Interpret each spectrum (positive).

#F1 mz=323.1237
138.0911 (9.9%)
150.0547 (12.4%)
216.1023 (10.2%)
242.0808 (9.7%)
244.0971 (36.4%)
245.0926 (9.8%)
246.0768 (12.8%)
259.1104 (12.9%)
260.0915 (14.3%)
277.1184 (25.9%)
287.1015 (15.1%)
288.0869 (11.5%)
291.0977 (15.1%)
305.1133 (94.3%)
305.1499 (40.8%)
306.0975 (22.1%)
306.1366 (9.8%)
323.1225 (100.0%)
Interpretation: The ion is C15H19N2O6+. Confidence 0.99. Retention time: 2.9 min.
Annotated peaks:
- 138.0911 C8H12NO+
- 150.0547 C8H8NO2+
- 216.1023 C13H14NO2+
- 242.0808 C14H12NO3+
- 244.0971 C14H14NO3+
- 245.0926 C13H13N2O3+
- 246.0768 C13H12NO4+
- 260.0915 C14H14NO4+
- 277.1184 C14H17N2O4+
- 288.0869 C15H14NO5+
- 291.0977 C14H15N2O5+
- 305.1133 C15H17N2O5+
- 306.0975 C15H16NO6+
- 323.1225 precursor

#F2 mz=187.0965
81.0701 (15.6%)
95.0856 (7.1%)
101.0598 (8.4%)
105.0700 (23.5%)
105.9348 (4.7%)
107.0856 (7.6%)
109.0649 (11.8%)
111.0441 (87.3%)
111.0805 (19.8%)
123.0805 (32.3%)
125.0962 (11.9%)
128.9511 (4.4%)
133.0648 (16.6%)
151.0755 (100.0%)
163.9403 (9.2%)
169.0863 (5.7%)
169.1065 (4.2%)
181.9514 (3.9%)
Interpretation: Ion C9H15O4+, likely [M+H]+ of C9H14O4; structure open. Confidence 0.87. Retention time: 3.0 min.
Annotated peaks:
- 81.0701 C6H9+
- 95.0856 C7H11+
- 101.0598 C5H9O2+
- 105.0700 C8H9+
- 107.0856 C8H11+
- 109.0649 C7H9O+
- 111.0441 C6H7O2+
- 111.0805 C7H11O+
- 123.0805 C8H11O+
- 125.0962 C8H13O+
- 133.0648 C9H9O+
- 151.0755 C9H11O2+
- 169.0863 C9H13O3+

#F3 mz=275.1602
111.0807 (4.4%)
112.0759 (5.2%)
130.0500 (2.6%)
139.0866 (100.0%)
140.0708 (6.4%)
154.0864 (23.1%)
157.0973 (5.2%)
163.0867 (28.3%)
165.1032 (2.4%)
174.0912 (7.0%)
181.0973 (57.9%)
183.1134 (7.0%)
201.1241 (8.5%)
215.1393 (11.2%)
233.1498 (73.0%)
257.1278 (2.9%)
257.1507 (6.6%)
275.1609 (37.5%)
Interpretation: The ion is C12H23N2O5+. Confidence 0.95. Retention time: 3.0 min.
Annotated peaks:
- 111.0807 C7H11O+
- 112.0759 C6H10NO+
- 139.0866 C7H11N2O+
- 140.0708 C7H10NO2+
- 154.0864 C8H12NO2+
- 157.0973 C7H13N2O2+
- 163.0867 C9H11N2O+
- 174.0912 C11H12NO+
- 181.0973 C9H13N2O2+
- 183.1134 C9H15N2O2+
- 201.1241 C9H17N2O3+
- 215.1393 C10H19N2O3+
- 233.1498 C10H21N2O4+
- 257.1507 C12H21N2O4+
- 275.1609 precursor

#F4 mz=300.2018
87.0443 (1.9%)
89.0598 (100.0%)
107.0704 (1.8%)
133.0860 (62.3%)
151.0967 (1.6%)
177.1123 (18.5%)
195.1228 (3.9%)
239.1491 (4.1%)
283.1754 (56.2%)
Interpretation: [M+NH4]+ of C12H26O7: Hexaethylene glycol, OCCOCCOCCOCCOCCOCCO. Class: Organooxygen compounds. Confidence 0.95. Retention time: 3.0 min.
Annotated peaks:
- 89.0598 C4H9O2+ (piece *CCOCCO)
- 133.0860 C6H13O3+ (piece *CCOCCOCCO)
- 239.1491 C10H23O6+ (piece *OCCOCCOCCOCCOCCO)
- 283.1754 C12H27O7+
Structure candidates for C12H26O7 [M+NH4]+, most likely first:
- Hexaethylene glycol, OCCOCCOCCOCCOCCOCCO (0.95)
- none of these (0.05)

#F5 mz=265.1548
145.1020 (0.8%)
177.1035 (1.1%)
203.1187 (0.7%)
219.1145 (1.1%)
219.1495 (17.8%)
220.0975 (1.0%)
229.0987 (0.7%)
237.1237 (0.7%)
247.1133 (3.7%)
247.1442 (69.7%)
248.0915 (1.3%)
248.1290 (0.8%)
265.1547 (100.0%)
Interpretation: The ion is C14H21N2O3+. Confidence 1.00. Retention time: 3.1 min.
Annotated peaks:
- 219.1495 C13H19N2O+
- 247.1442 C14H19N2O2+
- 265.1547 precursor
Structure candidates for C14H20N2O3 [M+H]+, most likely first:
- CC(C)C(NC(=O)CNCc1ccccc1)C(=O)O (0.05)
- Phenylalanylvaline, CC(C)C(NC(=O)C(N)Cc1ccccc1)C(=O)O (0.04)
- Valylphenylalanine, CC(C)C(N)C(=O)NC(Cc1ccccc1)C(=O)O (0.04)
- none of these (0.87)

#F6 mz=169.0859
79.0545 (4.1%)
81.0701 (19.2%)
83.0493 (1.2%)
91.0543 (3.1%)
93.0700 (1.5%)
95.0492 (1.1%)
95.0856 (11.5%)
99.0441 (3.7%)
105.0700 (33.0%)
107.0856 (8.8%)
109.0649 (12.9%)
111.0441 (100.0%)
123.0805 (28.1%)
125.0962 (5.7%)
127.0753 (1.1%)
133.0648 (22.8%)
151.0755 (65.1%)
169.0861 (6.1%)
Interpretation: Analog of Terrein (CC=CC1=CC(=O)C(O)C1O); mass difference +14.0157, +CH2. That gives C9H12O3 ([M+H]+). Treat the relationship as a lead only. Retention time: 3.0 min.
Annotated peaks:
- 79.0545 C6H7+
- 81.0701 C6H9+
- 91.0543 C7H7+
- 93.0700 C7H9+
- 95.0492 C6H7O+
- 95.0856 C7H11+
- 105.0700 C8H9+
- 107.0856 C8H11+
- 109.0649 C7H9O+
- 111.0441 C6H7O2+
- 123.0805 C8H11O+
- 127.0753 C7H11O2+
- 133.0648 C9H9O+
- 151.0755 C9H11O2+
- 169.0861 precursor

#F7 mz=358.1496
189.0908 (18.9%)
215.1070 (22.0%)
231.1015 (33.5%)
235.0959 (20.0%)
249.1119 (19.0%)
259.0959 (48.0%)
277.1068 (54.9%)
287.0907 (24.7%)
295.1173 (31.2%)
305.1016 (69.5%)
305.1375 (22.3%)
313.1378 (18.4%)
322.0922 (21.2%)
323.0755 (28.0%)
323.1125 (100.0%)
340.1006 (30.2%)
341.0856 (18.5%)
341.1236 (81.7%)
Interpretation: The ion is C16H24NO8+. Confidence 1.00. Retention time: 3.0 min.
Annotated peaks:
- 189.0908 C12H13O2+
- 215.1070 C14H15O2+
- 231.1015 C14H15O3+
- 235.0959 C13H15O4+
- 249.1119 C14H17O4+
- 259.0959 C15H15O4+
- 277.1068 C15H17O5+
- 295.1173 C15H19O6+
- 305.1016 C16H17O6+
- 323.1125 C16H19O7+
- 341.1236 C16H21O8+

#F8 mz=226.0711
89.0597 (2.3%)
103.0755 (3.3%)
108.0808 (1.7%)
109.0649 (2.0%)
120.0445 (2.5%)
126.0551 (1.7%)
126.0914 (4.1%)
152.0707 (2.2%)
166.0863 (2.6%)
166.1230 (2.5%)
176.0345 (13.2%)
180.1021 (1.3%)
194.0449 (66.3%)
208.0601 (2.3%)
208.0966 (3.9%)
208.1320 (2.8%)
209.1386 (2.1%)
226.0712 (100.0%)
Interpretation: Ion C10H12NO5+, likely [M+H]+ of C10H11NO5; structure open. Confidence 0.97. Retention time: 3.0 min.
Annotated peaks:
- 126.0914 C7H12NO+
- 176.0345 C9H6NO3+
- 194.0449 C9H8NO4+
- 226.0712 precursor

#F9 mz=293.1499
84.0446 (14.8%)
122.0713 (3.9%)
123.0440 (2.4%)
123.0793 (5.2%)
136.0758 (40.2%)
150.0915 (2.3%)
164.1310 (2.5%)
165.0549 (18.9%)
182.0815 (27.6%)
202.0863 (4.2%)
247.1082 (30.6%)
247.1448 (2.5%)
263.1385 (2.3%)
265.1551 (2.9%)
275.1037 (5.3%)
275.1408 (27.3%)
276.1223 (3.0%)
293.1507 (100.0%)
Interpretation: The ion is C15H21N2O4+. Confidence 0.98. Retention time: 2.8 min.
Annotated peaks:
- 84.0446 C4H6NO+
- 123.0440 C7H7O2+
- 136.0758 C8H10NO+
- 150.0915 C9H12NO+
- 165.0549 C9H9O3+
- 182.0815 C9H12NO3+
- 202.0863 C12H12NO2+
- 247.1082 C13H15N2O3+
- 247.1448 C14H19N2O2+
- 263.1385 C14H19N2O3+
- 265.1551 C14H21N2O3+
- 293.1507 precursor

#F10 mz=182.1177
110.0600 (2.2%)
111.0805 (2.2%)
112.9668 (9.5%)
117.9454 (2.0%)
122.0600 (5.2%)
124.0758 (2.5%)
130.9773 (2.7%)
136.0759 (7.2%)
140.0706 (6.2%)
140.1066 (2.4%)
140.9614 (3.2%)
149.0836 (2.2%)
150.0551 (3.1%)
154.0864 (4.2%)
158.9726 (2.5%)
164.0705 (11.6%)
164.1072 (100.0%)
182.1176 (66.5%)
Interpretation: Ion C10H16NO2+, likely [M+H]+ of C10H15NO2; structure open. Confidence 0.94. Retention time: 3.1 min.
Annotated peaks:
- 122.0600 C7H8NO+
- 136.0759 C8H10NO+
- 140.0706 C7H10NO2+
- 154.0864 C8H12NO2+
- 164.1072 C10H14NO+
- 182.1176 precursor

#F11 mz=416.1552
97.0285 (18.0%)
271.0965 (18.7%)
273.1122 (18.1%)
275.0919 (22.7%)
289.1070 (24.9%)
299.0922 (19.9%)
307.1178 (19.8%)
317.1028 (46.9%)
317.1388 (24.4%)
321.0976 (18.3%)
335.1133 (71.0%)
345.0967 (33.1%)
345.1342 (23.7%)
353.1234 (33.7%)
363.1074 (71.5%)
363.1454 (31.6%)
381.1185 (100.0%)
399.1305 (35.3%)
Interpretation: Ion C18H26NO10+, likely [M+NH4]+ of C18H22O10; structure open. Confidence 0.99. Retention time: 3.1 min.
Annotated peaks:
- 97.0285 C5H5O2+
- 271.0965 C16H15O4+
- 273.1122 C16H17O4+
- 275.0919 C15H15O5+
- 289.1070 C16H17O5+
- 299.0922 C17H15O5+
- 307.1178 C16H19O6+
- 317.1028 C17H17O6+
- 321.0976 C16H17O7+
- 335.1133 C17H19O7+
- 345.0967 C18H17O7+
- 353.1234 C17H21O8+
- 363.1074 C18H19O8+
- 381.1185 C18H21O9+

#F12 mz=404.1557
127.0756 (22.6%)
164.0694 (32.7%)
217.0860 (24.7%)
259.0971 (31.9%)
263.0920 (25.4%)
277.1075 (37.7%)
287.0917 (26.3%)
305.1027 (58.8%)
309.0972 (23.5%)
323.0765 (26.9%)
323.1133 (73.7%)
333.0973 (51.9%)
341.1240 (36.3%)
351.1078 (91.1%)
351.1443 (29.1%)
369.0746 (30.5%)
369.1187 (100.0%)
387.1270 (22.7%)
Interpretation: Ion C17H26NO10+, likely [M+NH4]+ of C17H22O10; structure open. Confidence 0.97. Retention time: 3.0 min.
Annotated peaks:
- 127.0756 C7H11O2+
- 217.0860 C13H13O3+
- 259.0971 C15H15O4+
- 263.0920 C14H15O5+
- 277.1075 C15H17O5+
- 287.0917 C16H15O5+
- 305.1027 C16H17O6+
- 309.0972 C15H17O7+
- 323.0765 C15H15O8+
- 323.1133 C16H19O7+
- 333.0973 C17H17O7+
- 341.1240 C16H21O8+
- 351.1078 C17H19O8+
- 369.1187 C17H21O9+

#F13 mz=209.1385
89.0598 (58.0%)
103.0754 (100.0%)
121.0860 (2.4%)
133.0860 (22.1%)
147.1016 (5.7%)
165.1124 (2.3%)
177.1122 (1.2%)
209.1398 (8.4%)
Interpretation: The ion is C9H21O5+. Confidence 1.00. Retention time: 2.9 min.
Annotated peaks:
- 89.0598 C4H9O2+
- 103.0754 C5H11O2+
- 133.0860 C6H13O3+
- 147.1016 C7H15O3+
- 209.1398 precursor

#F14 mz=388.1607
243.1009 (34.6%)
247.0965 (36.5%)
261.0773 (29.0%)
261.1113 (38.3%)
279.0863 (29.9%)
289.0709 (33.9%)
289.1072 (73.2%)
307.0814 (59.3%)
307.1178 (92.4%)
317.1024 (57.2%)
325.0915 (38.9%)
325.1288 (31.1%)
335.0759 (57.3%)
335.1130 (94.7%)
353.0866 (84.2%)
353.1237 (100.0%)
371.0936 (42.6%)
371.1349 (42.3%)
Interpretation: Ion C17H26NO9+, likely [M+NH4]+ of C17H22O9; structure open. Confidence 0.98. Retention time: 2.9 min.
Annotated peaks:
- 243.1009 C15H15O3+
- 247.0965 C14H15O4+
- 279.0863 C14H15O6+
- 289.0709 C15H13O6+
- 289.1072 C16H17O5+
- 307.0814 C15H15O7+
- 307.1178 C16H19O6+
- 317.1024 C17H17O6+
- 325.0915 C15H17O8+
- 325.1288 C16H21O7+
- 335.1130 C17H19O7+
- 353.1237 C17H21O8+
- 371.1349 C17H23O9+

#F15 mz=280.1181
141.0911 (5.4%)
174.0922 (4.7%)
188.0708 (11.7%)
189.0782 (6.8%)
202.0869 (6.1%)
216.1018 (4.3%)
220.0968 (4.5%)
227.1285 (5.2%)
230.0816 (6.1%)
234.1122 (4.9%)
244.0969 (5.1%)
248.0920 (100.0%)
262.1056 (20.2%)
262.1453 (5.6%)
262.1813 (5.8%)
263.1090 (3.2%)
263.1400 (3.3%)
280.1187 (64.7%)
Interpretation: The ion is C14H18NO5+. Confidence 1.00. Retention time: 3.0 min.
Annotated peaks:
- 141.0911 C8H13O2+
- 174.0922 C11H12NO+
- 188.0708 C11H10NO2+
- 202.0869 C12H12NO2+
- 216.1018 C13H14NO2+
- 220.0968 C12H14NO3+
- 230.0816 C13H12NO3+
- 234.1122 C13H16NO3+
- 244.0969 C14H14NO3+
- 248.0920 C13H14NO4+
- 280.1187 precursor

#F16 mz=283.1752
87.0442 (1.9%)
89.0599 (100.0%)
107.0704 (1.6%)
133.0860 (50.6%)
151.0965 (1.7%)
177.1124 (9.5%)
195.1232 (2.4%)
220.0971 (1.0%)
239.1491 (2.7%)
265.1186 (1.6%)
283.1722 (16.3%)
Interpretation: Neutral formula C12H26O7 ([M+H]+); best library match Hexaethylene glycol, SMILES OCCOCCOCCOCCOCCOCCO. Retention time: 3.0 min.
Annotated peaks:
- 87.0442 C4H7O2+
- 89.0599 C4H9O2+ (piece *CCOCCO)
- 133.0860 C6H13O3+ (piece *CCOCCOCCO)
- 151.0965 C6H15O4+ (piece *OCCOCCOCCO)
- 177.1124 C8H17O4+ (piece *CCOCCOCCOCCO)
- 195.1232 C8H19O5+ (piece *OCCOCCOCCOCCO)
- 239.1491 C10H23O6+
- 283.1722 precursor

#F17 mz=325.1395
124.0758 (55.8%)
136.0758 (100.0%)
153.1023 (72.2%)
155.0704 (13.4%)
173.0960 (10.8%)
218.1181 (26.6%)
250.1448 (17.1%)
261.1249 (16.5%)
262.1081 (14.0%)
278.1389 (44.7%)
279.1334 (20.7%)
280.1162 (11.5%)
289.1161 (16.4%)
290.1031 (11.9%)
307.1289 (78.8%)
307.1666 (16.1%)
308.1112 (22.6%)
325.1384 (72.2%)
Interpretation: The ion is C15H21N2O6+. Confidence 0.99. Retention time: 3.0 min.
Annotated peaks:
- 124.0758 C7H10NO+
- 136.0758 C8H10NO+
- 153.1023 C8H13N2O+
- 155.0704 C8H11O3+
- 173.0960 C12H13O+
- 218.1181 C13H16NO2+
- 250.1448 C14H20NO3+
- 262.1081 C14H16NO4+
- 279.1334 C14H19N2O4+
- 290.1031 C15H16NO5+
- 307.1289 C15H19N2O5+
- 325.1384 precursor

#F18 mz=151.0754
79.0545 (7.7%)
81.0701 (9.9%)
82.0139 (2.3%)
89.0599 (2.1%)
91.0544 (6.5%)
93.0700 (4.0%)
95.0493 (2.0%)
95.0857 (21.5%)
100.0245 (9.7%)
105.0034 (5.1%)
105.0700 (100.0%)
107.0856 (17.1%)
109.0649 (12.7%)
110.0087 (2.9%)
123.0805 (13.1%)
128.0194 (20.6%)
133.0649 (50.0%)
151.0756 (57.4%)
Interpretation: The ion is C9H11O2+. Confidence 1.00. Retention time: 3.0 min.
Annotated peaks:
- 79.0545 C6H7+
- 81.0701 C6H9+
- 91.0544 C7H7+
- 93.0700 C7H9+
- 95.0857 C7H11+
- 105.0700 C8H9+
- 107.0856 C8H11+
- 109.0649 C7H9O+
- 123.0805 C8H11O+
- 133.0649 C9H9O+
- 151.0756 precursor

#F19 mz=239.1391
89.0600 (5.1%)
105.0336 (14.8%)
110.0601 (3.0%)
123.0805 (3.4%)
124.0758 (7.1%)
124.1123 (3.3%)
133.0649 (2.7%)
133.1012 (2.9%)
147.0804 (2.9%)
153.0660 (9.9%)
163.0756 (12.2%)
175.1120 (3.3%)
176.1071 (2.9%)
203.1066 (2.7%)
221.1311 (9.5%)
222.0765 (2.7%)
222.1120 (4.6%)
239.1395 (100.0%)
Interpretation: The ion is C12H19N2O3+. Confidence 0.99. Retention time: 3.0 min.
Annotated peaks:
- 105.0336 C7H5O+
- 110.0601 C6H8NO+
- 123.0805 C8H11O+
- 124.0758 C7H10NO+
- 124.1123 C8H14N+
- 133.0649 C9H9O+
- 133.1012 C10H13+
- 147.0804 C10H11O+
- 153.0660 C7H9N2O2+
- 163.0756 C10H11O2+
- 176.1071 C11H14NO+
- 222.1120 C12H16NO3+
- 239.1395 precursor

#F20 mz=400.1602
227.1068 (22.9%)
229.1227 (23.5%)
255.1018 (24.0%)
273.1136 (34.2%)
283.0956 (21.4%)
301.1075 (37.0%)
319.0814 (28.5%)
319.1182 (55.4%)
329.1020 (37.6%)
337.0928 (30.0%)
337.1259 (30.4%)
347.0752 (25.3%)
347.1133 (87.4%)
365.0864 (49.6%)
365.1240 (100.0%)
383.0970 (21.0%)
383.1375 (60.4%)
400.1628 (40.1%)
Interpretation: Ion C18H26NO9+, likely [M+NH4]+ of C18H22O9; structure open. Confidence 0.99. Retention time: 3.0 min.
Annotated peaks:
- 227.1068 C15H15O2+
- 229.1227 C15H17O2+
- 255.1018 C16H15O3+
- 301.1075 C17H17O5+
- 319.0814 C16H15O7+
- 319.1182 C17H19O6+
- 329.1020 C18H17O6+
- 337.0928 C16H17O8+
- 347.1133 C18H19O7+
- 365.1240 C18H21O8+
- 400.1628 precursor

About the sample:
Source given for the study: environmental samples
MS platform: Q Exactive
Material: reef water dissolved organic matter
Setting: coral reef
Project: Moorea2021 Diel PearlJam Recharge
Tags: Coral reefs, DOM
